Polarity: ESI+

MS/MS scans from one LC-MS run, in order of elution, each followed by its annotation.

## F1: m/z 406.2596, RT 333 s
VERY STRONG [>70%] | 136.040 [C7H6NO2+]
MEDIUM [10-30%] | 69.070 [C5H9+] 81.070 [C6H9+] 83.086 [C6H11+] 85.101 [C6H13+] 95.086 [C7H11+] 97.101 [C7H13+] 113.096 [C7H13O+] 154.050 [C7H8NO3+] 217.195 [C16H25+] 271.227 [C16H31O3+]
WEAK [<10%] | 109.101 [C8H13+] 121.102 [C9H13+] 388.249 [C23H34NO4+ (H2O lost)]
Which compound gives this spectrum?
C23H36NO5+; most likely C23H35NO5 as [M+H]+. No structure assigned.

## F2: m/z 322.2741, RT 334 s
VERY STRONG [>70%] | 62.060 [C2H8NO+]
MEDIUM [10-30%] | 81.070 [C6H9+] 95.086 [C7H11+]
WEAK [<10%] | 69.070 [C5H9+] 90.977 91.889 93.070 [C7H9+] 107.086 [C8H11+] 109.101 [C8H13+] 121.102 [C9H13+] 135.117 [C10H15+] 258.791 306.323 322.274 [C20H36NO2+ (precursor)]
What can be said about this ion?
NAE 18:3, C20H35NO2, [M+H]+; N-acylethanolamine by its class-specific fragments.

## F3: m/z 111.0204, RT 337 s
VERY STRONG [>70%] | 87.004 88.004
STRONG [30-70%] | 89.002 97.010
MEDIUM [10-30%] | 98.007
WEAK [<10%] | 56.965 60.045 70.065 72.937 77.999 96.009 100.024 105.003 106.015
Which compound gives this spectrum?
No annotation.

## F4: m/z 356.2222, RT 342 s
VERY STRONG [>70%] | 90.977 135.044 [C8H7O2+]
STRONG [30-70%] | 220.935
MEDIUM [10-30%] | 57.070 [C4H9+] 74.097 [C4H12N+] 81.070 [C6H9+] 95.086 [C7H11+] 109.101 [C8H13+] 133.101 [C10H13+] 135.117 [C10H15+] 136.048 255.138 [C17H19O2+] 288.922 356.222 [C22H30NO3+ (precursor)]
What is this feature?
The ion is C22H30NO3+.

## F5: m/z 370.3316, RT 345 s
VERY STRONG [>70%] | 81.070 [C6H9+] 91.057 95.086 [C7H11+]
STRONG [30-70%] | 57.070 [C4H9+] 67.055 [C5H7+] 73.047 83.086 [C6H11+] 97.101 [C7H13+] 109.101 [C8H13+] 123.117 [C9H15+] 285.009 335.295 [C22H39O2+ (H2O + NH3 lost)]
MEDIUM [10-30%] | 69.070 [C5H9+] 121.101 [C9H13+]
What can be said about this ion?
The ion is C22H44NO3+.

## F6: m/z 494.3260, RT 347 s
VERY STRONG [>70%] | 81.070 [C6H9+] 95.086 [C7H11+] 107.086 [C8H11+] 121.101 [C9H13+] 135.117 [C10H15+] 149.133 [C11H17+] 323.273 [C24H35+] 494.327 [C31H44NO4+ (precursor)]
STRONG [30-70%] | 109.101 [C8H13+] 154.050 [C7H8NO3+] 163.148 [C12H19+] 177.128 [C12H17O+] 236.092 341.284 [C24H37O+]
What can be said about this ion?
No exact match. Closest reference: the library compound, CC(CCC(=O)O)C1CCC2C3CCC4CC(Nc5cc(C(=O)O)ccc5O)CCC4(C)C3CCC12C ([M+H]+ 512.3370), shifted by -18.0106 (-H2O). (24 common, 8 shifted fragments) Ion formula C31H44NO4+. The link is tentative.

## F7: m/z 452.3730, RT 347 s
VERY STRONG [>70%] | 399.326 [C27H43O2+ (2 H2O + NH3 lost)]
STRONG [30-70%] | 400.329
MEDIUM [10-30%] | 81.070 [C6H9+] 95.086 [C7H11+] 109.101 [C8H13+] 121.101 [C9H13+] 135.117 [C10H15+] 147.117 [C11H15+] 149.133 [C11H17+] 161.132 [C12H17+] 175.148 [C13H19+] 215.179 [C16H23+] 243.210 [C18H27+] 263.201 [C17H27O2+]
Best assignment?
C27H50NO4+; most likely C27H46O4 as [M+NH4]+. No structure assigned. Class: Steroids and steroid derivatives.
Candidates for C27H46O4 [M+NH4]+, with the chance of each: 3beta,7beta-Dihydroxy-5beta-cholestan-26-oic acid, CC(CCCC(C)C1CCC2C3C(O)CC4CC(O)CCC4(C)C3CCC12C)C(=O)O: 29% | 3beta,12alpha-Dihydroxy-5beta-cholestan-26-oic acid, CC(CCCC(C)C1CCC2C3CCC4CC(O)CCC4(C)C3CC(O)C12C)C(=O)O: 10% | something else: 61%

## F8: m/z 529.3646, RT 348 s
VERY STRONG [>70%] | 494.327 [C31H44NO4+ (H2O + NH3 lost)]
STRONG [30-70%] | 121.101 [C9H13+] 135.117 [C10H15+] 149.133 [C11H17+] 236.092 [C12H14NO4+] 323.273 [C24H35+] 341.284 [C24H37O+] 495.330
MEDIUM [10-30%] | 81.070 [C6H9+] 95.086 [C7H11+] 109.102 [C8H13+] 154.050 [C7H8NO3+] 163.148 [C12H19+] 177.128 [C12H17O+]
What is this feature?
C31H49N2O5+; most likely C31H45NO5 as [M+NH4]+. No structure assigned. Class: Steroids and steroid derivatives.
Candidates for C31H45NO5 [M+NH4]+, with the chance of each: CC(CCC(=O)Nc1ccc(O)c(C(=O)O)c1)C1CCC2C3CCC4CC(O)CCC4(C)C3CCC12C (in silico): 15% | CC(CCC(=O)Nc1ccc(O)c(C(=O)O)c1)C1CCC2C3C(O)CC4CCCCC4(C)C3CCC12C: 6% | something else: 79%

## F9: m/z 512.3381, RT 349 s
VERY STRONG [>70%] | 135.117 [C10H15+] 323.273 [C24H35+] 341.284 [C24H37O+] 494.326 [C31H44NO4+ (H2O lost)]
STRONG [30-70%] | 81.070 [C6H9+] 95.086 [C7H11+] 107.086 [C8H11+] 109.101 [C8H13+] 121.101 [C9H13+] 136.040 [C7H6NO2+] 149.133 [C11H17+] 154.050 [C7H8NO3+] 177.128 [C12H17O+] 236.092 [C12H14NO4+]
What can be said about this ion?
The ion is C31H46NO5+.

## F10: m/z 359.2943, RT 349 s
VERY STRONG [>70%] | 81.070 [C6H9+] 95.086 [C7H11+] 135.117 [C10H15+] 149.133 [C11H17+] 359.294 [C24H39O2+ (precursor)]
STRONG [30-70%] | 107.086 [C8H11+] 109.101 [C8H13+] 121.101 [C9H13+] 163.148 [C12H19+] 195.138 [C12H19O2+]
MEDIUM [10-30%] | 83.086 [C6H11+] 93.070 [C7H9+] 123.117 [C9H15+] 177.164 [C13H21+]
Which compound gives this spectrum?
Neutral formula C24H40O3 ([M+H-H2O]+); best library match Lithocholic acid, SMILES CC(CCC(=O)O)C1CCC2C3CCC4CC(O)CCC4(C)C3CCC12C.

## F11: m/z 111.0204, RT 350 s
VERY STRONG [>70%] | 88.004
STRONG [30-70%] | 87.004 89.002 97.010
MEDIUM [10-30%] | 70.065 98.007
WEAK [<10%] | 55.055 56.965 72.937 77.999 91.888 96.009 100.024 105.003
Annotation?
No annotation.

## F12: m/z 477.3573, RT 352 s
VERY STRONG [>70%] | 165.091 [C10H13O2+]
MEDIUM [10-30%] | 152.107 166.094
WEAK [<10%] | 67.055 72.081 164.083 205.123 [C13H17O2+] 341.206 381.891 440.329 441.333 458.339 459.344 464.227
What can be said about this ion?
C29H49O5+; most likely C29H48O5 as [M+H]+. No structure assigned. Class: Prenol lipids.
Candidates for C29H48O5 [M+H]+, with the chance of each: Cc1c(C)c2c(c(C)c1O)CCC(C)(CCCC(C)CCCC(C)(O)CCCC(C)C(=O)O)O2 (in silico): 15% | CC1=C(C)C(=O)C(CCC(C)(O)CCCC(C)CCCC(C)CCCC(C)C(=O)O)=C(C)C1=O: 7% | something else: 78%
